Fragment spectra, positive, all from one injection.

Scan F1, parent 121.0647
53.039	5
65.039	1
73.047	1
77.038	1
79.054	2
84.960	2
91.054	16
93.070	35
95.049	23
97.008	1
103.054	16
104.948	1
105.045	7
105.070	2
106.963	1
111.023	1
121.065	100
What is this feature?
The ion is C8H9O+. Retention time: 414 s.
Annotated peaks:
- 121.065 precursor
- 103.054 C8H7+ (loss of H2O)
- 95.049 C6H7O+ (loss of C2H2)
- 93.070 C7H9+ (loss of CO)
- 91.054 C7H7+ (loss of CH2O)
- 79.054 C6H7+ (loss of C2H2O)
- 53.039 C4H5+ (loss of C4H4O)

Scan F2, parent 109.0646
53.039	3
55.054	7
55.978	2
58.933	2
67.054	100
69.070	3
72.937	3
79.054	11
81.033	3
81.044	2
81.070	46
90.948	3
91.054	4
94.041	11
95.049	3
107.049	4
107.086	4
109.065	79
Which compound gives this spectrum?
The ion is C7H9O+. Retention time: 415 s.
Annotated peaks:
- 109.065 precursor
- 94.041 C6H6O+•
- 81.070 C6H9+ (loss of CO)
- 79.054 C6H7+ (loss of CH2O)
- 67.054 C5H7+ (loss of C2H2O)
- 55.054 C4H7+ (loss of C3H2O)

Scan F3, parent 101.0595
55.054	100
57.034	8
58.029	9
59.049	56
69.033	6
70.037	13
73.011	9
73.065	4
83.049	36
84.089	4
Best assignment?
The ion is C5H9O2+. May be an in-source fragment. Retention time: 416 s.
Annotated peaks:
- 83.049 C5H7O+ (loss of H2O)
- 73.065 C4H9O+ (loss of CO)
- 69.033 C4H5O+ (loss of CH4O)
- 59.049 C3H7O+ (loss of C2H2O)
- 57.034 C3H5O+ (loss of C2H4O)
- 55.054 C4H7+ (loss of CH2O2)

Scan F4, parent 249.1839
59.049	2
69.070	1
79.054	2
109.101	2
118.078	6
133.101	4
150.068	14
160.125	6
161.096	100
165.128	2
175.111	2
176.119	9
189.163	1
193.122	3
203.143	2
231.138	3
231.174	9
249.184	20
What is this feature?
Tentative composition C16H25O2+. Retention time: 416 s.
Annotated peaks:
- 249.184 precursor
- 231.174 C16H23O+ (loss of H2O)
- 161.096 C11H13O+ (loss of C5H12O)
- 150.068 C9H10O2+•

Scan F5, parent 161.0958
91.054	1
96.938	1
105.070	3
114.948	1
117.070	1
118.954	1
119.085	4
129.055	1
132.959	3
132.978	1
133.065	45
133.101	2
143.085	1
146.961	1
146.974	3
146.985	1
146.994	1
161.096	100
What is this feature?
The ion is C11H13O+. Retention time: 417 s.
Annotated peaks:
- 161.096 precursor
- 133.101 C10H13+ (loss of CO)
- 133.065 C9H9O+ (loss of C2H4)
- 119.085 C9H11+ (loss of C2H2O)
- 105.070 C8H9+ (loss of C3H4O)

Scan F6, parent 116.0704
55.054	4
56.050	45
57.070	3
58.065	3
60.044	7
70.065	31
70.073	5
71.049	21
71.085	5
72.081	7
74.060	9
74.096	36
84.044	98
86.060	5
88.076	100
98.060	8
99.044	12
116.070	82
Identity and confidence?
Ion C5H10NO2+, likely [M+H]+ of C5H9NO2; structure open. Retention time: 417 s.
Annotated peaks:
- 116.070 precursor
- 99.044 C5H7O2+ (loss of NH3)
- 98.060 C5H8NO+ (loss of H2O)
- 88.076 C4H10NO+ (loss of CO)
- 86.060 C4H8NO+ (loss of CH2O)
- 84.044 C4H6NO+ (loss of CH4O)
- 74.060 C3H8NO+ (loss of C2H2O)
- 72.081 C4H10N+ (loss of CO2)
- 71.049 C4H7O+ (loss of CH3NO)
- 70.065 C4H8N+ (loss of CH2O2)
- 60.044 C2H6NO+ (loss of C3H4O)
- 56.050 C3H6N+ (loss of C2H4O2)

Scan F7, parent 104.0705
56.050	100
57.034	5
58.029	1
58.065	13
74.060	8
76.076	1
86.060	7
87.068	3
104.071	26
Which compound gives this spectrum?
The ion is C4H10NO2+. Retention time: 419 s.
Annotated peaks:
- 104.071 precursor
- 86.060 C4H8NO+ (loss of H2O)
- 74.060 C3H8NO+ (loss of CH2O)
- 58.065 C3H8N+ (loss of CH2O2)
- 57.034 C3H5O+ (loss of CH5NO)
- 56.050 C3H6N+ (loss of CH4O2)

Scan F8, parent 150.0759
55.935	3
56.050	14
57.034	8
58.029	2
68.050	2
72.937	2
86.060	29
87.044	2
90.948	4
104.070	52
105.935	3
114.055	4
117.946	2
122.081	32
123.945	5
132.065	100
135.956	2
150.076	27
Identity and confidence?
Ion C5H12NO4+, likely [M+H]+ of C5H11NO4; structure open. Retention time: 419 s.
Possible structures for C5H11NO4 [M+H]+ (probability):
- 24% N-[1,3-dihydroxy-2-(hydroxymethyl)propan-2-yl]formamide, O=CNC(CO)(CO)CO
- 6% N-(2,3,4-trihydroxybutyl)formamide, O=CNCC(O)C(O)CO
- 70% other
Annotated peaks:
- 150.076 precursor
- 132.065 C5H10NO3+ (loss of H2O)
- 122.081 C4H12NO3+ (loss of CO)
- 114.055 C5H8NO2+ (loss of 2 H2O)
- 104.070 C4H10NO2+ (loss of CH2O2)
- 86.060 C4H8NO+ (loss of CH2O2 + H2O)
- 57.034 C3H5O+ (loss of C2H7NO3)
- 56.050 C3H6N+ (loss of C2H6O4)

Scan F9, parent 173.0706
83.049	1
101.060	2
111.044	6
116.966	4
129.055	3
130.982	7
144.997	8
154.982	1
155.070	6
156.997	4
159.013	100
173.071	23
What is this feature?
No annotation. Retention time: 420 s.

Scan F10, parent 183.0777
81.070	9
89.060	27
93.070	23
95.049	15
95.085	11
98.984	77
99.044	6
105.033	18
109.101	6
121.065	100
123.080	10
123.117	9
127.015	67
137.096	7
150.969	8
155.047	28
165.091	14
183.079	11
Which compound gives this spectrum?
The ion is C11H12NaO+. This ion alone may not settle the call. Retention time: 420 s.
Annotated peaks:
- 183.079 precursor
- 155.047 C9H8NaO+ (loss of C2H4)
- 127.015 C7H4NaO+ (loss of C4H8)
- 123.080 C8H11O+ (loss of C3HNa)
- 121.065 C8H9O+ (loss of C3H3Na)
- 105.033 C7H5O+ (loss of C4H7Na)
- 95.085 C7H11+ (loss of C4HNaO)
- 95.049 C6H7O+ (loss of C5H5Na)
- 93.070 C7H9+ (loss of C4H3NaO)
- 81.070 C6H9+

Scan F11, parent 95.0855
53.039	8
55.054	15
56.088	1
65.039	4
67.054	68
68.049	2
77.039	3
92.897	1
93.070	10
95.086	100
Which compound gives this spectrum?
The ion is C7H11+. Retention time: 421 s.
Possible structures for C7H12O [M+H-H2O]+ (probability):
- 11% 2E,4Z-Heptadien-1-ol, CCC=CC=CCO
- 89% other
Annotated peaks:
- 95.086 precursor
- 67.054 C5H7+ (loss of C2H4)
- 65.039 C5H5+ (loss of C2H6)
- 55.054 C4H7+ (loss of C3H4)
- 53.039 C4H5+ (loss of C3H6)

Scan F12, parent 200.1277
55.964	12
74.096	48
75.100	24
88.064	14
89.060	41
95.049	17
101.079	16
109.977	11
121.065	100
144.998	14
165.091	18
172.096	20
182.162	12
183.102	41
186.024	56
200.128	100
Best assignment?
The ion is C10H18NO3+. Likely class: Phenol ethers. Retention time: 422 s.
Annotated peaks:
- 200.128 precursor
- 183.102 C10H15O3+ (loss of NH3)
- 172.096 C8H14NO3+ (loss of C2H4)
- 165.091 C10H13O2+ (loss of H2O + NH3)
- 121.065 C8H9O+ (loss of C2H9NO2)
- 95.049 C6H7O+
- 89.060 C4H9O2+

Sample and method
Mass spectrometer: Q Exactive HF
Extract: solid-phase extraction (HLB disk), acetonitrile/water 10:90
Method: LC-HRMS Q Exactive HF, positive mode
Setting: river, Luxembourg monitoring
Material: river surface water
Study: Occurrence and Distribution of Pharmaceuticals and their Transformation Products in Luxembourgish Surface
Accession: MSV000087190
